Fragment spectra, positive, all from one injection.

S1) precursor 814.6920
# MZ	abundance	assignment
259.1916	36
493.4233	65
515.4200	38
517.4145	57
519.4702	224
521.4520	513
541.4308	63
543.4431	90
547.4710	33
569.4511	98
571.4555	71
573.4942	45
575.5027	31
597.4843	122
599.5117	51
779.6555	78	C51H87O5+ loss of H2O + NH3
797.6671	1000	C51H89O6+ loss of NH3
814.6889	31	precursor
What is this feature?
Likely formula C51H88O6 ([M+NH4]+, ion C51H92NO6+). Class: Glycerolipids. Retention 25.9 min.

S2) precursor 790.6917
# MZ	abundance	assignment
93.0697	122	C7H9+
95.0853	484	C7H11+
97.1010	127	C7H13+
107.0855	143	C8H11+
109.1012	391	C8H13+
121.1012	296	C9H13+
123.1169	239	C9H15+
135.1169	223	C10H15+
137.1326	130	C10H17+
149.1325	138	C11H17+
163.1482	223	C12H19+
183.1747	125	C12H23O+
211.2059	108	C14H27O+
239.2373	133	C16H31O+
261.2216	186	C18H29O+
263.2372	159	C18H31O+
313.2743	147	C19H37O3+
337.2740	130	C21H37O3+
491.4102	281	C31H55O4+
493.4258	1000	C31H57O4+
495.4412	819	C31H59O4+
517.4256	993	C33H57O4+
519.4412	451	C33H59O4+
521.4570	271	C33H61O4+
545.4565	662	C35H61O4+
547.4726	312	C35H63O4+
573.4877	620	C37H65O4+
575.5036	854	C37H67O4+
Best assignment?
triacylglycerol; TG 46:3; C49H88O6; [M+NH4]+. Sum composition; the individual chains are not resolved. Retention 26.3 min.

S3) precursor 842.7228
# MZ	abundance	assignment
93.0697	78	C7H9+
95.0853	217	C7H11+
97.1010	65	C7H13+
107.0854	87	C8H11+
109.1012	170	C8H13+
121.1012	188	C9H13+
123.1169	114	C9H15+
133.1014	54	C10H13+
135.1170	182	C10H15+
137.1327	56	C10H17+
147.1172	41	C11H15+
149.1327	97	C11H17+
161.1327	44	C12H17+
163.1483	51	C12H19+
175.1483	42	C13H19+
191.1797	49	C14H23+
209.1902	94	C14H25O+
237.2217	101	C16H29O+
245.2264	48	C18H29+
261.2217	86	C18H29O+
263.2373	151	C18H31O+
337.2742	48	C21H37O3+
543.4380	41
545.4567	1000	C35H61O4+
547.4727	330	C35H63O4+
571.4728	485	C37H63O4+
573.4877	73	C37H65O4+
599.5038	451	C39H67O4+
Which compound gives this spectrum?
Lipid: TG 50:5 (C53H92O6, [M+NH4]+). Sum composition; the individual chains are not resolved. Retention 26.3 min.

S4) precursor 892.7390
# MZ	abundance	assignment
91.0540	184	C7H7+
93.0696	301	C7H9+
95.0853	336	C7H11+
105.0697	161	C8H9+
107.0854	237	C8H11+
109.1011	233	C8H13+
119.0855	208	C9H11+
121.1011	359	C9H13+
123.1168	147	C9H15+
131.0855	116	C10H11+
133.1012	211	C10H13+
135.1169	225	C10H15+
145.1012	108	C11H13+
147.1169	162	C11H15+
149.1325	154	C11H17+
159.1167	119	C12H15+
161.1326	239	C12H17+
163.1482	239	C12H19+
173.1325	108	C13H17+
175.1481	143	C13H19+
243.2108	172	C18H27+
261.2216	167	C18H29O+
263.2371	196	C18H31O+
335.2585	163	C21H35O3+
337.2738	311	C21H37O3+
595.4727	488	C39H63O4+
597.4877	1000	C39H65O4+
599.5035	395	C39H67O4+
What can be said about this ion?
[M+NH4]+ of TG 54:8, C57H94O6 (rule-based lipid annotation). Only the total of carbons and double bonds is known. Retention 26.2 min.

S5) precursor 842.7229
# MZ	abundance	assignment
91.0540	198	C7H7+
93.0697	196	C7H9+
95.0854	497	C7H11+
105.0697	188	C8H9+
107.0854	163	C8H11+
109.1012	327	C8H13+
119.0856	249	C9H11+
121.1013	393	C9H13+
123.1169	205	C9H15+
133.1013	245	C10H13+
135.1170	309	C10H15+
149.1327	176	C11H17+
161.1327	303	C12H17+
175.1484	156	C13H19+
203.1797	167	C15H23+
237.2216	195	C16H29O+
285.2424	158	C17H33O3+
311.2585	262	C19H35O3+
313.2742	244	C19H37O3+
521.4571	822	C33H61O4+
543.4412	213	C35H59O4+
545.4571	168	C35H61O4+
547.4733	290	C35H63O4+
549.4882	1000	C35H65O4+
569.4572	416	C37H61O4+
571.4731	435	C37H63O4+
575.5042	318	C37H67O4+
597.4886	224	C39H65O4+
Annotation?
[M+NH4]+ of TG 50:5, C53H92O6 (rule-based lipid annotation). Sum composition; the individual chains are not resolved. Retention 26.6 min.

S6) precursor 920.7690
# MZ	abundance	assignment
91.0540	445	C7H7+
93.0696	446	C7H9+
95.0853	680	C7H11+
105.0697	367	C8H9+
107.0854	378	C8H11+
109.1011	477	C8H13+
117.0699	322	C9H9+
119.0855	464	C9H11+
121.1012	618	C9H13+
131.0857	487	C10H11+
133.1012	433	C10H13+
135.1169	426	C10H15+
145.1013	280	C11H13+
147.1171	291	C11H15+
149.1326	258	C11H17+
161.1326	252	C12H17+
163.1483	266	C12H19+
201.1639	318	C15H21+
203.1797	372	C15H23+
265.2529	268	C18H33O+
337.2744	491	C21H37O3+
339.2895	688	C21H39O3+
573.4885	272	C37H65O4+
599.5045	892	C39H67O4+
601.5195	1000	C39H69O4+
621.4890	328	C41H65O4+
623.5043	398	C41H67O4+
625.5196	451	C41H69O4+
Best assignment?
Lipid: TG 56:8 (C59H98O6, [M+NH4]+). Only the total of carbons and double bonds is known. Retention 26.8 min.

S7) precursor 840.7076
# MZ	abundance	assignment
91.0541	177	C7H7+
93.0697	271	C7H9+
95.0854	453	C7H11+
105.0699	195	C8H9+
107.0855	243	C8H11+
109.1012	313	C8H13+
119.0856	232	C9H11+
121.1013	489	C9H13+
123.1169	223	C9H15+
133.1013	215	C10H13+
135.1170	363	C10H15+
147.1171	177	C11H15+
149.1326	197	C11H17+
159.1169	142	C12H15+
161.1327	345	C12H17+
163.1484	207	C12H19+
175.1485	149	C13H19+
237.2217	173	C16H29O+
261.2217	180	C18H29O+
285.2425	166	C17H33O3+
311.2587	236	C19H35O3+
337.2742	168	C21H37O3+
543.4410	428	C35H59O4+
545.4568	1000	C35H61O4+
547.4728	864	C35H63O4+
569.4570	452	C37H61O4+
595.4724	311	C39H63O4+
597.4886	257	C39H65O4+
What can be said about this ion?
triacylglycerol; TG 50:6; C53H90O6; [M+NH4]+. Retention 25.9 min.

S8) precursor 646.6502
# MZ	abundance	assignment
252.2690	120	C17H34N+
264.2686	1000	C18H34N+
278.2845	54	C19H36N+
282.2794	206	C18H36NO+
292.3002	56	C20H38N+
What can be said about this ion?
ceramide; Cer 18:1;O2/25:0; C43H85NO3; [M+H-H2O]+. Double-bond positions are not determined. Retention 25.8 min.

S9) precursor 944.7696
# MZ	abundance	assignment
91.0541	281	C7H7+
93.0697	255	C7H9+
95.0854	500	C7H11+
105.0698	212	C8H9+
107.0855	210	C8H11+
109.1012	339	C8H13+
117.0699	138	C9H9+
119.0856	238	C9H11+
121.1013	280	C9H13+
123.1169	222	C9H15+
131.0858	216	C10H11+
133.1013	267	C10H13+
135.1170	183	C10H15+
145.1014	156	C11H13+
147.1171	171	C11H15+
149.1327	134	C11H17+
159.1171	108	C12H15+
161.1328	194	C12H17+
163.1484	118	C12H19+
171.1172	106	C13H15+
175.1485	149	C13H19+
201.1641	99	C15H21+
263.2375	313	C18H31O+
337.2745	213	C21H37O3+
599.5045	1000	C39H67O4+
600.5080	201
647.5042	556	C43H67O4+
648.5094	107
What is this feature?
[M+NH4]+ of TG 58:10, C61H98O6 (rule-based lipid annotation). Retention 26.5 min.

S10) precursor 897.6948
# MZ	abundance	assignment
593.5278	62
615.5775	74
617.5274	428	C41H70NaO2+
618.7262	55
619.5421	1000	C41H72NaO2+
620.5736	104
621.5424	279	C37H74NaO5+
643.5544	63
837.7003	73
879.8593	81
Which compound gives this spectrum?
Tentative composition C57H94NaO6+. Retention 26.2 min.

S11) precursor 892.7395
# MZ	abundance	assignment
91.0541	476	C7H7+
93.0697	482	C7H9+
95.0854	702	C7H11+
105.0698	371	C8H9+
107.0855	413	C8H11+
109.1012	432	C8H13+
117.0700	283	C9H9+
119.0856	498	C9H11+
121.1013	708	C9H13+
123.1171	274	C9H15+
131.0858	406	C10H11+
133.1014	455	C10H13+
135.1170	520	C10H15+
145.1015	299	C11H13+
147.1171	287	C11H15+
149.1327	268	C11H17+
161.1328	343	C12H17+
163.1485	322	C12H19+
201.1640	285	C15H21+
311.2586	685	C19H35O3+
317.2092	445
337.2743	327	C21H37O3+
571.4734	642	C37H63O4+
573.4880	1000	C37H65O4+
595.4732	376	C39H63O4+
597.4882	579	C39H65O4+
599.5050	298	C39H67O4+
621.4885	330	C41H65O4+
Identity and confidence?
[M+NH4]+ of TG 54:8, C57H94O6 (rule-based lipid annotation). Only the total of carbons and double bonds is known. Retention 26.3 min.

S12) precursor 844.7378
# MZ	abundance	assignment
95.0853	127	C7H11+
97.1009	44	C7H13+
107.0855	32
109.1012	98	C8H13+
111.1168	37
121.1012	84	C9H13+
123.1169	86	C9H15+
135.1169	114	C10H15+
137.1328	40	C10H17+
149.1326	64	C11H17+
163.1472	33
219.2108	72	C16H27+
237.2213	154	C16H29O+
263.2375	92	C18H31O+
311.2592	43	C19H35O3+
545.4578	45	C35H61O4+
547.4725	589	C35H63O4+
573.4879	1000	C37H65O4+
601.5183	38
Best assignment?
triacylglycerol; TG 50:4; C53H94O6; [M+NH4]+. Sum composition; the individual chains are not resolved. Retention 26.7 min.

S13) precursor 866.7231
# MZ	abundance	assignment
91.0540	362	C7H7+
93.0697	489	C7H9+
95.0853	698	C7H11+
105.0698	301	C8H9+
107.0855	440	C8H11+
109.1011	404	C8H13+
119.0855	391	C9H11+
121.1012	729	C9H13+
123.1170	313	C9H15+
131.0857	315	C10H11+
133.1013	393	C10H13+
135.1169	586	C10H15+
145.1014	235	C11H13+
147.1171	276	C11H15+
149.1326	310	C11H17+
161.1327	471	C12H17+
163.1482	351	C12H19+
175.1483	264	C13H19+
237.2213	292	C16H29O+
311.2585	553	C19H35O3+
337.2742	324	C21H37O3+
545.4575	308	C35H61O4+
547.4728	414	C35H63O4+
569.4570	605	C37H61O4+
571.4728	955	C37H63O4+
573.4877	1000	C37H65O4+
595.4731	629	C39H63O4+
599.5040	291	C39H67O4+
Which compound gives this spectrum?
triacylglycerol; TG 52:7; C55H92O6; [M+NH4]+. Only the total of carbons and double bonds is known. Retention 26.1 min.

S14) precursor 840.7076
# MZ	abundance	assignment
91.0540	244	C7H7+
93.0697	256	C7H9+
95.0854	500	C7H11+
105.0697	182	C8H9+
107.0855	209	C8H11+
109.1011	363	C8H13+
119.0854	237	C9H11+
121.1012	406	C9H13+
123.1169	221	C9H15+
131.0857	209	C10H11+
133.1013	221	C10H13+
135.1171	298	C10H15+
145.1015	180	C11H13+
149.1326	156	C11H17+
159.1170	159	C12H15+
161.1327	151	C12H17+
163.1484	147	C12H19+
201.1639	193	C15H21+
285.2420	227	C17H33O3+
311.2583	193	C19H35O3+
519.4411	298	C33H59O4+
521.4569	1000	C33H61O4+
543.4415	239	C35H59O4+
545.4569	267	C35H61O4+
547.4728	207	C35H63O4+
569.4567	270	C37H61O4+
573.4877	404	C37H65O4+
595.4732	167	C39H63O4+
Which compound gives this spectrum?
Level 3: TG 50:6 | C53H90O6 | [M+NH4]+. Sum composition; the individual chains are not resolved. Retention 26.1 min.

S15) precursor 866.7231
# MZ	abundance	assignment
91.0540	359	C7H7+
93.0697	367	C7H9+
95.0854	698	C7H11+
105.0698	311	C8H9+
107.0855	337	C8H11+
109.1012	439	C8H13+
117.0699	227	C9H9+
119.0856	410	C9H11+
121.1013	571	C9H13+
123.1169	263	C9H15+
131.0858	300	C10H11+
133.1013	364	C10H13+
135.1170	383	C10H15+
145.1015	271	C11H13+
147.1171	233	C11H15+
161.1327	333	C12H17+
163.1483	231	C12H19+
173.1327	224	C13H17+
201.1642	219	C15H21+
285.2425	362	C17H33O3+
317.2093	375
337.2743	263	C21H37O3+
545.4568	404	C35H61O4+
547.4730	1000	C35H63O4+
569.4576	301	C37H61O4+
571.4726	525	C37H63O4+
573.4882	419	C37H65O4+
599.5046	277	C39H67O4+
What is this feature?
[M+NH4]+ of TG 52:7, C55H92O6 (rule-based lipid annotation). Retention 26.3 min.

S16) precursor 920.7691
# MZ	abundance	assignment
91.0541	373	C7H7+
93.0698	334	C7H9+
95.0854	676	C7H11+
105.0699	306	C8H9+
107.0855	297	C8H11+
109.1012	397	C8H13+
117.0700	193	C9H9+
119.0856	387	C9H11+
121.1013	434	C9H13+
123.1169	275	C9H15+
131.0858	273	C10H11+
133.1014	424	C10H13+
135.1171	324	C10H15+
145.1015	201	C11H13+
147.1171	259	C11H15+
149.1328	185	C11H17+
161.1328	267	C12H17+
163.1484	201	C12H19+
175.1484	221	C13H19+
203.1798	367	C15H23+
263.2373	341	C18H31O+
269.2266	178	C20H29+
337.2746	632	C21H37O3+
573.4885	262	C37H65O4+
599.5047	1000	C39H67O4+
600.5084	472
623.5049	612	C41H67O4+
624.5083	357
What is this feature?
Lipid: TG 56:8 (C59H98O6, [M+NH4]+). Sum composition; the individual chains are not resolved. Retention 26.7 min.

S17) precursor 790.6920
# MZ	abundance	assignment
93.0697	46	C7H9+
95.0854	217	C7H11+
97.1011	71	C7H13+
107.0855	45	C8H11+
109.1012	183	C8H13+
111.1169	33
121.1013	113	C9H13+
123.1170	105	C9H15+
135.1170	116	C10H15+
137.1327	54	C10H17+
149.1327	57	C11H17+
163.1483	44	C12H19+
183.1745	90	C12H23O+
209.1905	54	C14H25O+
219.2110	50	C16H27+
237.2216	116	C16H29O+
245.2269	42	C18H29+
263.2375	135	C18H31O+
491.4102	187	C31H55O4+
493.4260	1000	C31H57O4+
519.4415	643	C33H59O4+
545.4568	243	C35H61O4+
547.4730	279	C35H63O4+
573.4880	568	C37H65O4+
575.5042	42	C37H67O4+
601.5198	115	C39H69O4+
What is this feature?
[M+NH4]+ of TG 46:3, C49H88O6 (rule-based lipid annotation). Retention 26.1 min.

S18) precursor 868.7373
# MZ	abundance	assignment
93.0697	323	C7H9+
95.0853	582	C7H11+
97.1009	155	C7H13+
107.0855	248	C8H11+
109.1012	385	C8H13+
119.0855	155	C9H11+
121.1012	535	C9H13+
123.1169	295	C9H15+
133.1013	206	C10H13+
135.1170	523	C10H15+
137.1327	158	C10H17+
147.1172	184	C11H15+
149.1326	306	C11H17+
161.1324	195	C12H17+
163.1486	144	C12H19+
237.2215	233	C16H29O+
261.2217	446	C18H29O+
262.2255	165
263.2371	268	C18H31O+
311.2583	165	C19H35O3+
571.4729	817	C37H63O4+
572.4758	793
573.4877	834	C37H65O4+
574.4917	842
597.4885	802	C39H65O4+
598.4923	1000
851.7068	144
852.7165	766
Annotation?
Lipid: TG 52:6 (C55H94O6, [M+NH4]+). Only the total of carbons and double bonds is known. Retention 26.3 min.

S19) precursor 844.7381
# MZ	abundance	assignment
93.0697	55	C7H9+
95.0853	214	C7H11+
97.1010	66	C7H13+
107.0854	58	C8H11+
109.1012	151	C8H13+
121.1013	123	C9H13+
123.1169	117	C9H15+
133.1012	51	C10H13+
135.1169	128	C10H15+
137.1327	69	C10H17+
149.1327	78	C11H17+
161.1327	51	C12H17+
163.1480	50	C12H19+
175.1484	46	C13H19+
211.2059	73	C14H27O+
237.2218	64	C16H29O+
245.2269	44	C18H29+
261.2215	69	C18H29O+
263.2372	161	C18H31O+
285.2421	42	C17H33O3+
545.4567	165	C35H61O4+
547.4727	1000	C35H63O4+
549.4881	279	C35H65O4+
571.4726	150	C37H63O4+
573.4880	383	C37H65O4+
575.5029	55	C37H67O4+
599.5040	487	C39H67O4+
601.5204	61	C39H69O4+
What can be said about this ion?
Lipid: TG 50:4 (C53H94O6, [M+NH4]+). Retention 26.8 min.

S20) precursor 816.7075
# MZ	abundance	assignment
259.2108	31
261.2225	30
517.4431	48
519.4361	76
521.4631	458
523.4734	434	C33H63O4+
543.4512	237
545.4790	86	C32H65O6+
547.4790	56
549.4927	36
571.4616	177
573.4761	109	C36H63NO4+•
575.5223	195
577.5331	40
599.5142	40
601.5468	41
781.6963	119	C51H91NO4+•
799.6818	1000	C51H91O6+ loss of NH3
Identity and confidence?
Ion formula C51H94NO6+; adduct and structure open. Class: Glycerolipids. Retention 26.5 min.

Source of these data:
Species: Homo sapiens
Mass spectrometer: LTQ Velos ETD
Run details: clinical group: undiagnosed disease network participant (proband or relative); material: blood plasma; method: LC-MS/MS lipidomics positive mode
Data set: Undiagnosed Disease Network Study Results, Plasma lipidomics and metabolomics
